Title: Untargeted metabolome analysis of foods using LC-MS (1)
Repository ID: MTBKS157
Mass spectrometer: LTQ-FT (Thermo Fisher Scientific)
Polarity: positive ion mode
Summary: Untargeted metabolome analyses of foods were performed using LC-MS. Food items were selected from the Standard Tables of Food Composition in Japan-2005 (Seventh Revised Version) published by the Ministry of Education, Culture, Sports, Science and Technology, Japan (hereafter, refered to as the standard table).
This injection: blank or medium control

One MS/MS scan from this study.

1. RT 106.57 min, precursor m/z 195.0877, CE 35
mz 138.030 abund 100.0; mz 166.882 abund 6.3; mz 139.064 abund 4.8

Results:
1 (195.0877): The ion is C8H11N4O2+. (p = 0.92)
